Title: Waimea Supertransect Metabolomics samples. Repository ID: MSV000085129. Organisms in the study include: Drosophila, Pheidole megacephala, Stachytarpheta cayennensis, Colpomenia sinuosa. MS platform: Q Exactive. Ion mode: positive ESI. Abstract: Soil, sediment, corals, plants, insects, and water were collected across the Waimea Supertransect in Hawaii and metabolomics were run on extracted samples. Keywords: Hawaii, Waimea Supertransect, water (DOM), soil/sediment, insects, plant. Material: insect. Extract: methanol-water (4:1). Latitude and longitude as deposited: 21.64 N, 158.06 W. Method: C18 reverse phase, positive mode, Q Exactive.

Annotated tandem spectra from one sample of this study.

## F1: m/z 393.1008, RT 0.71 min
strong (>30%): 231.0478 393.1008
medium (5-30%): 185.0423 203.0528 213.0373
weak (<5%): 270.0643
Ion C13H22NaO12+, likely [M+Na]+ of C13H22O12; structure open.
Peaks:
  185.0423: C6H10NaO5+
  203.0528: C6H12NaO6+
  213.0373: C7H10NaO6+
  231.0478: C7H12NaO7+
  393.1008: C13H22NaO12+ (precursor)

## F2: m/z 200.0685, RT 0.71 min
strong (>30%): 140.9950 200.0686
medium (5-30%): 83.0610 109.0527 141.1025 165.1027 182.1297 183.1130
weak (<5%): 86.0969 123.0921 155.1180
Composition C7H15KNO3+; not identified further. This ion alone may not settle the call.
Peaks:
  86.0969: C5H12N+
  140.9950: C4H6KO3+
  200.0686: C7H15KNO3+ (precursor)

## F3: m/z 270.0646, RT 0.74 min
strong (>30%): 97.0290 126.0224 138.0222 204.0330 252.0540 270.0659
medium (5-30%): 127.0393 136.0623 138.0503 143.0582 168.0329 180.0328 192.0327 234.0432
Composition C8H16NO7S+; not identified further.
Peaks:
  97.0290: C5H5O2+
  126.0224: C2H8NO3S+
  127.0393: C6H7O3+
  138.0222: C3H8NO3S+
  168.0329: C4H10NO4S+
  180.0328: C5H10NO4S+
  192.0327: C6H10NO4S+
  204.0330: C7H10NO4S+
  252.0540: C8H14NO6S+
  270.0659: C8H16NO7S+ (precursor)

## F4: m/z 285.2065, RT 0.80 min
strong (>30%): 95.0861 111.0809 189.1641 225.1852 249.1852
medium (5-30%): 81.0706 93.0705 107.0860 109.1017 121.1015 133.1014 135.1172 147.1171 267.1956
Composition C16H29O4+; not identified further.
Peaks:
  81.0706: C6H9+
  93.0705: C7H9+
  95.0861: C7H11+
  107.0860: C8H11+
  109.1017: C8H13+
  111.0809: C7H11O+
  121.1015: C9H13+
  133.1014: C10H13+
  135.1172: C10H15+
  147.1171: C11H15+
  189.1641: C14H21+
  225.1852: C14H25O2+

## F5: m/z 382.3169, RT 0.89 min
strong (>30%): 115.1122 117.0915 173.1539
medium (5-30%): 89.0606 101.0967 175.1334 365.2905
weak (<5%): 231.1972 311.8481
Ion C19H44NO6+, likely [M+NH4]+ of C19H40O6; structure open.
Peaks:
  89.0606: C4H9O2+
  101.0967: C6H13O+
  115.1122: C7H15O+
  117.0915: C6H13O2+
  173.1539: C10H21O2+
  175.1334: C9H19O3+
  365.2905: C19H41O6+
Structure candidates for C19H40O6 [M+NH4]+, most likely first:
  5,8,11,14-tetramethyl-4,7,10,13,16-pentaoxaicosan-2-ol, CCCCOCC(C)OCC(C)OCC(C)OCC(C)OCC(C)O, p=0.29
  CCCCOC(C)COC(C)COC(C)COC(C)COC(C)CO, p=0.11
  CC(C)COC(C)COC(C)COC(C)COC(C)COC(C)CO, p=0.09
  something else, p=0.51

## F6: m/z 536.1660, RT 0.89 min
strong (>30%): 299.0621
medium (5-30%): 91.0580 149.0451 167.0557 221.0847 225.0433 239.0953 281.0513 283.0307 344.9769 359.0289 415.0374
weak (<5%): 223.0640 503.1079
Unknown.

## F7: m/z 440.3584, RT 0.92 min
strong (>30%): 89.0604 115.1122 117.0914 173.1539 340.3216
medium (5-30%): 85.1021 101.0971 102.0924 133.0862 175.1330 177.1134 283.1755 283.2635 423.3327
Ion C22H50NO7+, likely [M+NH4]+ of C22H46O7; structure open. Likely class: Organooxygen compounds.
Peaks:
  85.1021: C6H13+
  89.0604: C4H9O2+
  101.0971: C6H13O+
  115.1122: C7H15O+
  117.0914: C6H13O2+
  133.0862: C6H13O3+
  173.1539: C10H21O2+
  175.1330: C9H19O3+
  177.1134: C8H17O4+
  423.3327: C22H47O7+
Structure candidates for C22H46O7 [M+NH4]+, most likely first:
  CCCCOCC(C)OCC(C)OCC(C)OCC(C)OCC(C)OCC(C)O, p=0.12
  CCCCOC(C)COC(C)COC(C)COC(C)COC(C)COC(C)CO, p=0.07
  something else, p=0.81

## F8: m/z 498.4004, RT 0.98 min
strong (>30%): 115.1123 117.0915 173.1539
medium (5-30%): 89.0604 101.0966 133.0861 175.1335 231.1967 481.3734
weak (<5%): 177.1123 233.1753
Ion C25H56NO8+, likely [M+NH4]+ of C25H52O8; structure open.
Peaks:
  89.0604: C4H9O2+
  101.0966: C6H13O+
  115.1123: C7H15O+
  117.0915: C6H13O2+
  133.0861: C6H13O3+
  173.1539: C10H21O2+
  175.1335: C9H19O3+
  177.1123: C8H17O4+
  231.1967: C13H27O3+
  233.1753: C12H25O4+
Structure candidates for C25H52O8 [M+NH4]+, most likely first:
  CCCCOCC(C)OCC(C)OCC(C)OCC(C)OCC(C)OCC(C)OCC(C)O, p=0.30
  CC(C)COC(C)COC(C)COC(C)COC(C)COC(C)COC(C)COC(C)CO, p=0.08
  CCC(C)OCC(C)OCC(C)OCC(C)OCC(C)OCC(C)OCC(C)OCC(C)O, p=0.06
  CCCCOC(C)COC(C)COC(C)COC(C)COC(C)COC(C)COC(C)CO, p=0.06
  something else, p=0.50

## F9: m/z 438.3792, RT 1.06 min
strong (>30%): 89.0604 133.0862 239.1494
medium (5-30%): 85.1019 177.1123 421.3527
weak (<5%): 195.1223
Ion C23H52NO6+, likely [M+NH4]+ of C23H48O6; structure open.
Peaks:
  85.1019: C6H13+
  239.1494: C10H23O6+
Structure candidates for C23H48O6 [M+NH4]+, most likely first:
  2-[2-[2-[2-(2-tridecoxyethoxy)ethoxy]ethoxy]ethoxy]ethanol, CCCCCCCCCCCCCOCCOCCOCCOCCOCCO, p=0.30
  something else, p=0.70

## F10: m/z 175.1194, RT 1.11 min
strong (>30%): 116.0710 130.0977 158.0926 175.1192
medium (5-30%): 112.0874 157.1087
Composition C6H15N4O2+; not identified further. Likely class: Carboxylic acids and derivatives.
Peaks:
  112.0874: C5H10N3+
  116.0710: C5H10NO2+
  130.0977: C5H12N3O+
  157.1087: C6H13N4O+
  158.0926: C6H12N3O2+
  175.1192: C6H15N4O2+ (precursor)

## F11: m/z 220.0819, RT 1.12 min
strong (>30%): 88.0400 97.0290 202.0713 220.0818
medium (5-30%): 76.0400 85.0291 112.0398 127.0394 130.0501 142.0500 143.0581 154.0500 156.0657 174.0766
Composition C8H14NO6+; not identified further. Likely class: Carboxylic acids and derivatives.
Peaks:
  76.0400: C2H6NO2+
  85.0291: C4H5O2+
  88.0400: C3H6NO2+
  97.0290: C5H5O2+
  112.0398: C5H6NO2+
  127.0394: C6H7O3+
  130.0501: C5H8NO3+
  142.0500: C6H8NO3+
  154.0500: C7H8NO3+
  156.0657: C7H10NO3+
  174.0766: C7H12NO4+
  202.0713: C8H12NO5+
  220.0818: C8H14NO6+ (precursor)

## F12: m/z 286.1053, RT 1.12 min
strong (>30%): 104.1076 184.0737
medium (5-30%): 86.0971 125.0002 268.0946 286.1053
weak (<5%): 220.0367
Composition C9H21NO7P+; not identified further. Likely class: Glycerophospholipids.
Peaks:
  86.0971: C5H12N+
  104.1076: C5H14NO+
  125.0002: C2H6O4P+
  184.0737: C5H15NO4P+
  286.1053: C9H21NO7P+ (precursor)
Structure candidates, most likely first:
  alpha-lysophosphatidylcholine, C[N+](C)(C)CCOP(=O)(O)OCC(CO)OC=O as [M+H]+, p=0.23
  C[N+](C)(C)CCOP(=O)([O-])OCC(O)COC=O as [M+H]+ (in silico), p=0.14
  something else, p=0.63

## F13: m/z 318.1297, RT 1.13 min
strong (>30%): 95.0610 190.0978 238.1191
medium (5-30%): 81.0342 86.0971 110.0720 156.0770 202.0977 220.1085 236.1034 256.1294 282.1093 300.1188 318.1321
Ion C12H20N3O7+, likely [M+H]+ of C12H19N3O7; structure open.
Peaks:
  81.0342: C5H5O+
  86.0971: C5H12N+
  95.0610: C5H7N2+
  110.0720: C5H8N3+
  156.0770: C6H10N3O2+
  190.0978: C10H12N3O+
  202.0977: C11H12N3O+
  220.1085: C11H14N3O2+
  236.1034: C11H14N3O3+
  238.1191: C11H16N3O3+
  282.1093: C12H16N3O5+
  318.1321: C12H20N3O7+ (precursor)
Structure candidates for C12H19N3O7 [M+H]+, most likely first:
  <small>D</small>-Fructose-<small>L</small>-histidine, O=C(O)C(Cc1cnc[nH]1)NCC(=O)C(O)C(O)C(O)CO, p=0.20
  N-(1-Deoxy-1-fructosyl)histidine, O=C(O)C(Cc1c[nH]cn1)NCC1(O)OC(CO)C(O)C1O, p=0.12
  O=C(O)C(Cc1cnc[nH]1)NCC1(O)OCC(O)C(O)C1O, p=0.05
  something else, p=0.63

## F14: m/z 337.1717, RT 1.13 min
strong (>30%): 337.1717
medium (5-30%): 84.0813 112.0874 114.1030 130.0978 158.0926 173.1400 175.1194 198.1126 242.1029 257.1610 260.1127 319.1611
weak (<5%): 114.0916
Ion C12H25N4O7+, likely [M+H]+ of C12H24N4O7; structure open.
Peaks:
  84.0813: C5H10N+
  112.0874: C5H10N3+
  114.0916: C6H12NO+
  114.1030: C5H12N3+
  130.0978: C5H12N3O+
  158.0926: C6H12N3O2+
  173.1400: C7H17N4O+
  175.1194: C6H15N4O2+
  198.1126: C10H16NO3+
  242.1029: C11H16NO5+
  260.1127: C9H16N4O5+•
  337.1717: C12H25N4O7+ (precursor)
Structure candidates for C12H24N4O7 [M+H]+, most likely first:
  N2-Fructopyranosylarginine, N=C(N)NCCCC(NCC1(O)OCC(O)C(O)C1O)C(=O)O, p=0.17
  NC(N)=NCCCC(NC(C=O)C(O)C(O)C(O)CO)C(=O)O (in silico), p=0.08
  NC(N)=NCCCC(NC1C(O)OC(CO)C(O)C1O)C(=O)O, p=0.07
  NC(N)=NCCCC(NCC(=O)C(O)C(O)C(O)CO)C(=O)O, p=0.06
  something else, p=0.62

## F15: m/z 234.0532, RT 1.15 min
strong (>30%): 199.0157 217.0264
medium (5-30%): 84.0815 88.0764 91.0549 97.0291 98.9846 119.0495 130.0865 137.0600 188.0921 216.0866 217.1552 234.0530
Composition C8H13NO5P+; not identified further.
Peaks:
  84.0815: C5H10N+
  88.0764: C4H10NO+
  91.0549: C7H7+
  97.0291: C5H5O2+
  98.9846: H4O4P+
  119.0495: C8H7O+
  130.0865: C6H12NO2+
  137.0600: C8H9O2+
  199.0157: C8H8O4P+
  217.0264: C8H10O5P+
  234.0530: C8H13NO5P+ (precursor)

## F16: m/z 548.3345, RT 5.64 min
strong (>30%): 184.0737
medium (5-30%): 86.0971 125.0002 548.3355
Composition C27H51NO8P+; not identified further.
Peaks:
  86.0971: C5H12N+
  125.0002: C2H6O4P+
  184.0737: C5H15NO4P+
  548.3355: C27H51NO8P+ (precursor)

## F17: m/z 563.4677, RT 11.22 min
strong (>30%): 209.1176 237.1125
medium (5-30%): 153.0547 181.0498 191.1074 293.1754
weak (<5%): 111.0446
Composition C35H63O5+; not identified further.
Peaks:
  111.0446: C6H7O2+
  153.0547: C8H9O3+
  181.0498: C9H9O4+
  191.1074: C12H15O2+
  209.1176: C12H17O3+
  237.1125: C13H17O4+
  293.1754: C17H25O4+
